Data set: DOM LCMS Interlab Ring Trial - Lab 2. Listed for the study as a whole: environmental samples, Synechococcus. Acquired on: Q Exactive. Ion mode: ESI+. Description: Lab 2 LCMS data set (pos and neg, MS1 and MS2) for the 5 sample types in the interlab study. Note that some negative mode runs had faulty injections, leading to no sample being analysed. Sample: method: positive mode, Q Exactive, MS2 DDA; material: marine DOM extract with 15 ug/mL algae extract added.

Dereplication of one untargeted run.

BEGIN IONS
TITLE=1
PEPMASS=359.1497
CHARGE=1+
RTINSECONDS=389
69.0699 16 C5H9+
81.0700 53 C6H9+
95.0858 14 C7H11+
107.0496 22 C7H7O+
109.0650 37 C7H9O+
137.0597 78 C8H9O2+
155.0705 30 C8H11O3+
189.0910 14 C12H13O2+ (C8H10O4 lost)
203.0703 34 C12H11O3+ (C8H12O3 lost)
205.0857 25 C12H13O3+ (C8H10O3 lost)
267.0828 15
313.1435 14 C19H21O4+ (CH2O2 lost)
341.1387 21 C20H21O5+ (H2O lost)
359.1489 100 C20H23O6+ precursor
END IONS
Composition C20H23O6+; not identified further.

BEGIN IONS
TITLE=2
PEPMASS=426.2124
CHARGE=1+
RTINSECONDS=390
59.0494 45 C3H7O+
299.1281 33 C18H19O4+ (C3H13NO4 lost)
303.1592 36 C18H23O4+ (C3H9NO4 lost)
313.1438 44 C19H21O4+ (C2H11NO4 lost)
317.1386 32 C18H21O5+ (C3H11NO3 lost)
331.1544 77 C19H23O5+ (C2H9NO3 lost)
345.1699 38 C20H25O5+ (CH7NO3 lost)
349.1653 38 C19H25O6+ (C2H7NO2 lost)
359.1496 70 C20H23O6+ (CH9NO2 lost)
363.1805 36 C20H27O6+ (CH5NO2 lost)
373.1623 38
377.1619 71
391.1750 100 C21H27O7+ (H2O + NH3 lost)
409.1893 76
END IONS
Likely formula C21H28O8 ([M+NH4]+, ion C21H32NO8+).

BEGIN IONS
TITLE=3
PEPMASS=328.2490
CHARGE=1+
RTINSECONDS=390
81.0700 6
95.0858 15
98.0603 5
98.0967 12
99.0808 6
112.1124 5 C7H14N+
123.0805 17
135.1167 4 C10H15+ (C8H19NO4 lost)
140.1069 38 C8H14NO+ (C10H20O3 lost)
141.0909 24
158.1176 84 C8H16NO2+ (C10H18O2 lost)
176.1281 40 C8H18NO3+ (C10H16O lost)
311.2217 9
328.2485 100 C18H34NO4+ precursor
END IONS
Level 3: C18H33NO4 | [M+H]+ | CC(C)CC1NC(=O)CCCCCCCC(C)OC(=O)CC1O or isomer

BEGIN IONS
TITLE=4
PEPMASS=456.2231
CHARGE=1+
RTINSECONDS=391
59.0494 73 C3H7O+
103.0759 13 C5H11O2+
131.0703 100 C6H11O3+
329.1392 17 C19H21O5+ (C3H13NO4 lost)
343.1548 14 C20H23O5+ (C2H11NO4 lost)
361.1265 14
361.1652 22 C20H25O6+ (C2H9NO3 lost)
379.1802 13
389.1609 21 C21H25O7+ (CH9NO2 lost)
403.1724 12
407.1303 13
407.1760 23
421.1871 24 C22H29O8+ (H2O + NH3 lost)
439.2044 17
END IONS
Likely formula C22H30O9 ([M+NH4]+, ion C22H34NO9+).

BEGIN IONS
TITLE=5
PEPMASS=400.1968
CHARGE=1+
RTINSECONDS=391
245.1172 46
259.1329 29 C16H19O3+ (C3H11NO5 lost)
273.1122 59 C16H17O4+ (C3H13NO4 lost)
277.1436 39 C16H21O4+ (C3H9NO4 lost)
287.1279 45 C17H19O4+ (C2H11NO4 lost)
291.1227 43 C16H19O5+ (C3H11NO3 lost)
305.1384 85 C17H21O5+ (C2H9NO3 lost)
319.1174 29 C17H19O6+ (C2H11NO2 lost)
323.1494 52 C17H23O6+ (C2H7NO2 lost)
333.1335 69 C18H21O6+ (CH9NO2 lost)
337.1654 39 C18H25O6+ (CH5NO2 lost)
351.1439 100 C18H23O7+ (CH7NO lost)
365.1593 91 C19H25O7+ (H2O + NH3 lost)
383.1703 71 C19H27O8+ (NH3 lost)
END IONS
Likely formula C19H26O8 ([M+NH4]+, ion C19H30NO8+).
